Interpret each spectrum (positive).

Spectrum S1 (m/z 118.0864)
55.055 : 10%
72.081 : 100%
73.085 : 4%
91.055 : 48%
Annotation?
The ion is C5H12NO2+. Likely class: Carboxylic acids and derivatives. Estimated probability 0.99. Retention 0.1 min.
Peak assignments: 72.081 = C4H10N+; 55.055 = C4H7+

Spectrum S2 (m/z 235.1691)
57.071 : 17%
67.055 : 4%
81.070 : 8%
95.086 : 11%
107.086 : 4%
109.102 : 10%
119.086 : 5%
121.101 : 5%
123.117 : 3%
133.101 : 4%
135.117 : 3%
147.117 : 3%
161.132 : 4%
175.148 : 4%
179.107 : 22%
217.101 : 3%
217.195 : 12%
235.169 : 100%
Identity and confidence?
Ion C15H23O2+, likely [M+H]+ of C15H22O2; structure open. Estimated probability 0.97. Retention 0.1 min.
Peak assignments: 235.169 = C15H23O2+ precursor; 179.107 = C11H15O2+; 175.148 = C13H19+; 161.132 = C12H17+; 147.117 = C11H15+; 135.117 = C10H15+; 133.101 = C10H13+; 123.117 = C9H15+; 121.101 = C9H13+; 119.086 = C9H11+; 109.102 = C8H13+; 107.086 = C8H11+; 95.086 = C7H11+; 81.070 = C6H9+; 67.055 = C5H7+; 57.071 = C4H9+
Chance of each structure for C15H22O2 [M+H]+: 3,5-Ditert-butyl-4-hydroxybenzaldehyde, CC(C)(C)c1cc(C=O)cc(C(C)(C)C)c1O: 11%; 3,5-Di-tert-butylsalicylaldehyde, CC(C)(C)c1cc(C=O)c(O)c(C(C)(C)C)c1: 11%; 3,5-Di-tert-butylbenzoic acid, CC(C)(C)c1cc(C(=O)O)cc(C(C)(C)C)c1: 4%; not listed: 74%

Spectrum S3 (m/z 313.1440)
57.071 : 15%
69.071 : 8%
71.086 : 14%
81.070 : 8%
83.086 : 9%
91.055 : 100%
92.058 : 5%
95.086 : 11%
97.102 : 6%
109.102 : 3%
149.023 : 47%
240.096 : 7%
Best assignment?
[M+H]+ of C19H20O4: Benzyl butyl phthalate, CCCCOC(=O)c1ccccc1C(=O)OCc1ccccc1, or an isomer much like it. Likely class: Benzene and substituted derivatives. Estimated probability 0.92. Retention 0.1 min.
Peak assignments: 149.023 = C8H5O3+; 97.102 = C7H13+; 95.086 = C7H11+; 91.055 = C7H7+; 83.086 = C6H11+; 81.070 = C6H9+; 71.086 = C5H11+; 69.071 = C5H9+; 57.071 = C4H9+
Chance of each structure for C19H20O4 [M+H]+: Benzyl butyl phthalate, CCCCOC(=O)c1ccccc1C(=O)OCc1ccccc1: 45%; not listed: 55%

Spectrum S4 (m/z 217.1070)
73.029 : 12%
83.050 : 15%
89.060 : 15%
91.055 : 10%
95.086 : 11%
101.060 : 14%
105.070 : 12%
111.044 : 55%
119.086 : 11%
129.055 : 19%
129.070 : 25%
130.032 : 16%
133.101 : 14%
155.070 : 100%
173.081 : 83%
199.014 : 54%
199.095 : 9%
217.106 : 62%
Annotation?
The ion is C10H17O5+. Estimated probability 0.93. Retention 0.2 min.
Peak assignments: 217.106 = C10H17O5+ precursor; 173.081 = C8H13O4+; 155.070 = C8H11O3+; 129.055 = C6H9O3+; 119.086 = C9H11+; 111.044 = C6H7O2+; 105.070 = C8H9+; 101.060 = C5H9O2+; 95.086 = C7H11+; 91.055 = C7H7+; 89.060 = C4H9O2+; 83.050 = C5H7O+; 73.029 = C3H5O2+

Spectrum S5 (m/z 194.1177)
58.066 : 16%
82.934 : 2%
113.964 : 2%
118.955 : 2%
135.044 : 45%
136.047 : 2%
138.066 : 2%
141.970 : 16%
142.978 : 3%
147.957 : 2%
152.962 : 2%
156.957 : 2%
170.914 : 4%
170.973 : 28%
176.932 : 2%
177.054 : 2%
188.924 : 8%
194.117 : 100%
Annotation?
The ion is C11H16NO2+. Estimated probability 0.99. Retention 0.2 min.
Peak assignments: 194.117 = C11H16NO2+ precursor; 135.044 = C8H7O2+; 58.066 = C3H8N+
Chance of each structure: 4-[2-(methylamino)propyl]benzoic acid, CNC(C)Cc1ccc(C(=O)O)cc1 as [M+H]+: 6%; 3,4-Methylenedioxy-N-methylamphetamine (MDMA), CNC(C)Cc1ccc2c(c1)OCO2 as [M+H]+: 6%; (4-carboxyphenyl)methyl-trimethylazanium, C[N+](C)(C)Cc1ccc(C(=O)O)cc1 as [M]+: 5%; not listed: 83%

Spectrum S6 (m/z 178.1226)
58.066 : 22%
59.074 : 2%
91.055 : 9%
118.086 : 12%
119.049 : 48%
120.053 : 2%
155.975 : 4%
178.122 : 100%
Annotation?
The ion is C11H16NO+. Estimated probability 1.00. Retention 0.2 min.
Peak assignments: 178.122 = C11H16NO+ precursor; 119.049 = C8H7O+; 91.055 = C7H7+; 58.066 = C3H8N+
Chance of each structure for C11H16NO [M]+: (3-formylphenyl)methyl-trimethylazanium, C[N+](C)(C)Cc1cccc(C=O)c1: 34%; (2-formylphenyl)methyl-trimethylazanium, C[N+](C)(C)Cc1ccccc1C=O: 27%; trimethyl(phenacyl)azanium, C[N+](C)(C)CC(=O)c1ccccc1: 16%; (4-formylphenyl)methyl-trimethylazanium, C[N+](C)(C)Cc1ccc(C=O)cc1: 4%; not listed: 19%

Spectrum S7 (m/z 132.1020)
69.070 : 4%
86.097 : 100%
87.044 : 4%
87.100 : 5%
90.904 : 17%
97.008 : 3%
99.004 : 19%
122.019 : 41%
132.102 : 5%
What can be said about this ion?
Ion C6H14NO2+, likely [M+H]+ of C6H13NO2; structure open. Likely class: Carboxylic acids and derivatives. Estimated probability 0.98. Retention 0.3 min.
Peak assignments: 132.102 = C6H14NO2+ precursor; 86.097 = C5H12N+; 69.070 = C5H9+
Chance of each structure for C6H13NO2 [M+H]+: Leucine, CC(C)CC(N)C(=O)O: 30%; Isoleucine, CCC(C)C(N)C(=O)O: 13%; Norleucine, CCCCC(N)C(=O)O: 3%; not listed: 54%

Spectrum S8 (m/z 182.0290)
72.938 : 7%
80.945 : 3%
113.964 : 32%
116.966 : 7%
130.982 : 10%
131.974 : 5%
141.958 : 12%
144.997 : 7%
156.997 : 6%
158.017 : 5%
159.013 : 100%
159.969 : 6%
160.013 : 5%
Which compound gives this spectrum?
No confident match or formula. Retention 0.3 min.

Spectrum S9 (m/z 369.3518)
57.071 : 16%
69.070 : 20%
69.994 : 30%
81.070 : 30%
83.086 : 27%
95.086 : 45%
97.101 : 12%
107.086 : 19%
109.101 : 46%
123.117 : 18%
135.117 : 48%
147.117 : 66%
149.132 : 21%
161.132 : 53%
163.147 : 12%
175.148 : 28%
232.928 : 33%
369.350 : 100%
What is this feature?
The ion is C27H45+. Likely class: Steroids and steroid derivatives. Estimated probability 1.00. Retention 0.4 min.
Peak assignments: 369.350 = C27H45+ precursor; 175.148 = C13H19+; 163.147 = C12H19+; 161.132 = C12H17+; 149.132 = C11H17+; 147.117 = C11H15+; 135.117 = C10H15+; 123.117 = C9H15+; 109.101 = C8H13+; 107.086 = C8H11+; 97.101 = C7H13+; 95.086 = C7H11+; 83.086 = C6H11+; 81.070 = C6H9+; 69.070 = C5H9+; 57.071 = C4H9+

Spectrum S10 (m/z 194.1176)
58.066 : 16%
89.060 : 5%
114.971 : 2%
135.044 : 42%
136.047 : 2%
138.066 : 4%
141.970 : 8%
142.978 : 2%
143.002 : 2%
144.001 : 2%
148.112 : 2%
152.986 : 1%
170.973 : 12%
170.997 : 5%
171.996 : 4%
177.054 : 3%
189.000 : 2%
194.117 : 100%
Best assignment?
The ion is C11H16NO2+. Estimated probability 0.99. Retention 0.5 min.
Peak assignments: 194.117 = C11H16NO2+ precursor; 148.112 = C10H14N+; 135.044 = C8H7O2+; 58.066 = C3H8N+
Chance of each structure: 4-[2-(methylamino)propyl]benzoic acid, CNC(C)Cc1ccc(C(=O)O)cc1 as [M+H]+: 6%; 3,4-Methylenedioxy-N-methylamphetamine (MDMA), CNC(C)Cc1ccc2c(c1)OCO2 as [M+H]+: 6%; (4-carboxyphenyl)methyl-trimethylazanium, C[N+](C)(C)Cc1ccc(C(=O)O)cc1 as [M]+: 5%; not listed: 83%

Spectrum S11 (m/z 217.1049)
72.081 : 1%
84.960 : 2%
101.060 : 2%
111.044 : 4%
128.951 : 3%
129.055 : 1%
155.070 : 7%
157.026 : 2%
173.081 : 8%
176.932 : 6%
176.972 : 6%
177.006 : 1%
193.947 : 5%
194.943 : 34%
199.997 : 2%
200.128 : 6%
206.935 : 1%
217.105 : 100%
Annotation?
No annotation. Retention 0.5 min.

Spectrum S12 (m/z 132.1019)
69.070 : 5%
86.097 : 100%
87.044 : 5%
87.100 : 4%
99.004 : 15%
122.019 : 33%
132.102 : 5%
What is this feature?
Ion C6H14NO2+, likely [M+H]+ of C6H13NO2; structure open. Likely class: Carboxylic acids and derivatives. Estimated probability 0.98. Retention 0.6 min.
Peak assignments: 132.102 = C6H14NO2+ precursor; 87.044 = C4H7O2+; 86.097 = C5H12N+; 69.070 = C5H9+
Chance of each structure for C6H13NO2 [M+H]+: Leucine, CC(C)CC(N)C(=O)O: 30%; Isoleucine, CCC(C)C(N)C(=O)O: 13%; Norleucine, CCCCC(N)C(=O)O: 3%; not listed: 54%

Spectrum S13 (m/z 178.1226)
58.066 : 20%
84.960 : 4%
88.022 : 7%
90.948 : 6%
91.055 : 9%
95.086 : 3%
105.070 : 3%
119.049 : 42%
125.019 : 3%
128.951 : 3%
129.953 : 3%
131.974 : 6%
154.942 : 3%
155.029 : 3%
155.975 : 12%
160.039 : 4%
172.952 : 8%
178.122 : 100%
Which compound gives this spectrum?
Ion C11H16NO+, likely [M+H]+ of C11H15NO; structure open. Estimated probability 0.91. Retention 0.7 min.
Peak assignments: 178.122 = C11H16NO+ precursor; 119.049 = C8H7O+; 105.070 = C8H9+; 95.086 = C7H11+; 91.055 = C7H7+; 58.066 = C3H8N+

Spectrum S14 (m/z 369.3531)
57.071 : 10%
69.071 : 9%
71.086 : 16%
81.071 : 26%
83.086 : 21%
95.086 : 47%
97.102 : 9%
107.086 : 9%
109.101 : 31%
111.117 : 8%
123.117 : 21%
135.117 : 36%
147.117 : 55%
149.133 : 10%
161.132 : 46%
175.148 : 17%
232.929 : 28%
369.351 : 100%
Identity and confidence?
The ion is C27H45+. Likely class: Steroids and steroid derivatives. Estimated probability 1.00. Retention 0.7 min.
Peak assignments: 369.351 = C27H45+ precursor; 175.148 = C13H19+; 161.132 = C12H17+; 149.133 = C11H17+; 147.117 = C11H15+; 135.117 = C10H15+; 123.117 = C9H15+; 111.117 = C8H15+; 109.101 = C8H13+; 107.086 = C8H11+; 97.102 = C7H13+; 95.086 = C7H11+; 83.086 = C6H11+; 81.071 = C6H9+; 71.086 = C5H11+; 69.071 = C5H9+; 57.071 = C4H9+
Chance of each structure: Cholestan-3-One, CC(C)CCCC(C)C1CCC2C3CCC4CC(=O)CCC4(C)C3CCC12C as [M+H-H2O]+: 18%; 5-beta-cholestan-3-beta,6-beta-diol, CC(C)CCCC(C)C1CCC2C3CC(O)C4CC(O)CCC4(C)C3CCC12C as [M+H-2H2O]+: 7%; 5beta-cholestane-3alpha,7alpha-diol, CC(C)CCCC(C)C1CCC2C3C(O)CC4CC(O)CCC4(C)C3CCC12C as [M+H-2H2O]+: 6%; 5alpha-Hydroxycholesterol, CC(C)CCCC(C)C1CCC2C3CCC4(O)CC(O)CCC4(C)C3CCC12C as [M+H-2H2O]+: 6%; CC(C)CCCC(C)C1CCC2C3CCC4CC(O)CC(O)C4(C)C3CCC12C as [M+H-2H2O]+: 5%; not listed: 58%

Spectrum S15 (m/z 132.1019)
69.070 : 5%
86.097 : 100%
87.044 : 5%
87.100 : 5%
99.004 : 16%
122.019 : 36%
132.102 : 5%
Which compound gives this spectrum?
Ion C6H14NO2+, likely [M+H]+ of C6H13NO2; structure open. Likely class: Carboxylic acids and derivatives. Estimated probability 0.98. Retention 0.8 min.
Peak assignments: 132.102 = C6H14NO2+ precursor; 87.044 = C4H7O2+; 86.097 = C5H12N+; 69.070 = C5H9+
Chance of each structure for C6H13NO2 [M+H]+: Leucine, CC(C)CC(N)C(=O)O: 30%; Isoleucine, CCC(C)C(N)C(=O)O: 13%; Norleucine, CCCCC(N)C(=O)O: 3%; not listed: 54%

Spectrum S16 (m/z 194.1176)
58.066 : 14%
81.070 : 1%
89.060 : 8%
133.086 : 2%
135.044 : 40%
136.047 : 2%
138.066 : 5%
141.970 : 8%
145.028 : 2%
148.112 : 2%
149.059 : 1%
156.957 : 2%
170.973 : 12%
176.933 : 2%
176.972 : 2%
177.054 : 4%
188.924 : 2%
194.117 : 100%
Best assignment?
The ion is C11H16NO2+. Estimated probability 0.99. Retention 0.8 min.
Peak assignments: 194.117 = C11H16NO2+ precursor; 148.112 = C10H14N+; 135.044 = C8H7O2+; 58.066 = C3H8N+
Chance of each structure: 4-[2-(methylamino)propyl]benzoic acid, CNC(C)Cc1ccc(C(=O)O)cc1 as [M+H]+: 6%; 3,4-Methylenedioxy-N-methylamphetamine (MDMA), CNC(C)Cc1ccc2c(c1)OCO2 as [M+H]+: 6%; (4-carboxyphenyl)methyl-trimethylazanium, C[N+](C)(C)Cc1ccc(C(=O)O)cc1 as [M]+: 5%; not listed: 83%

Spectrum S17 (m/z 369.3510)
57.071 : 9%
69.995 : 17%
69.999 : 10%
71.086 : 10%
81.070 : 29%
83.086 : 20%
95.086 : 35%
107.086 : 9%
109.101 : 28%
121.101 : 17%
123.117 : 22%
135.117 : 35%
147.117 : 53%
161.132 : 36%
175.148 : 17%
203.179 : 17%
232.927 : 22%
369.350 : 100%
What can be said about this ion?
The ion is C27H45+. Likely class: Steroids and steroid derivatives. Estimated probability 1.00. Retention 0.9 min.
Peak assignments: 369.350 = C27H45+ precursor; 203.179 = C15H23+; 175.148 = C13H19+; 161.132 = C12H17+; 147.117 = C11H15+; 135.117 = C10H15+; 123.117 = C9H15+; 121.101 = C9H13+; 109.101 = C8H13+; 107.086 = C8H11+; 95.086 = C7H11+; 83.086 = C6H11+; 81.070 = C6H9+; 71.086 = C5H11+; 57.071 = C4H9+

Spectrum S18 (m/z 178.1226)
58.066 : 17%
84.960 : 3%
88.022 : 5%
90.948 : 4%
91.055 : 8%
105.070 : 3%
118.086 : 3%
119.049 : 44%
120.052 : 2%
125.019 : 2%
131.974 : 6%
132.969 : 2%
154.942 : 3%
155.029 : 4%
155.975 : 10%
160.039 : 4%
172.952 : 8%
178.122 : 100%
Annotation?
Ion C11H16NO+, likely [M+H]+ of C11H15NO; structure open. Estimated probability 0.95. Retention 1.0 min.
Peak assignments: 178.122 = C11H16NO+ precursor; 119.049 = C8H7O+; 105.070 = C8H9+; 91.055 = C7H7+; 58.066 = C3H8N+

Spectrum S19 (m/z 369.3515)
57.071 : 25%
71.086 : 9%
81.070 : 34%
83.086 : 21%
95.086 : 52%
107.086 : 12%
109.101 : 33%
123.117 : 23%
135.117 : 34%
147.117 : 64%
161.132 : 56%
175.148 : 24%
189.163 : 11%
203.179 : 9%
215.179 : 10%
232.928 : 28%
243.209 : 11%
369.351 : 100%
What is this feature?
The ion is C27H45+. Likely class: Steroids and steroid derivatives. Estimated probability 1.00. Retention 1.1 min.
Peak assignments: 369.351 = C27H45+ precursor; 203.179 = C15H23+; 189.163 = C14H21+; 175.148 = C13H19+; 161.132 = C12H17+; 147.117 = C11H15+; 135.117 = C10H15+; 123.117 = C9H15+; 109.101 = C8H13+; 107.086 = C8H11+; 95.086 = C7H11+; 83.086 = C6H11+; 81.070 = C6H9+; 71.086 = C5H11+; 57.071 = C4H9+

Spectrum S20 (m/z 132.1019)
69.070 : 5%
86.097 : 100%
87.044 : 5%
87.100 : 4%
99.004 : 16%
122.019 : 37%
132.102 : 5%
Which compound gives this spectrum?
Ion C6H14NO2+, likely [M+H]+ of C6H13NO2; structure open. Likely class: Carboxylic acids and derivatives. Estimated probability 0.98. Retention 1.1 min.
Peak assignments: 132.102 = C6H14NO2+ precursor; 87.044 = C4H7O2+; 86.097 = C5H12N+; 69.070 = C5H9+
Chance of each structure for C6H13NO2 [M+H]+: Leucine, CC(C)CC(N)C(=O)O: 30%; Isoleucine, CCC(C)C(N)C(=O)O: 13%; Norleucine, CCCCC(N)C(=O)O: 3%; not listed: 54%

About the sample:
Instrument: Q Exactive
Run type: standard
Method: C18 positive ESI Q Exactive Plus
Dataset: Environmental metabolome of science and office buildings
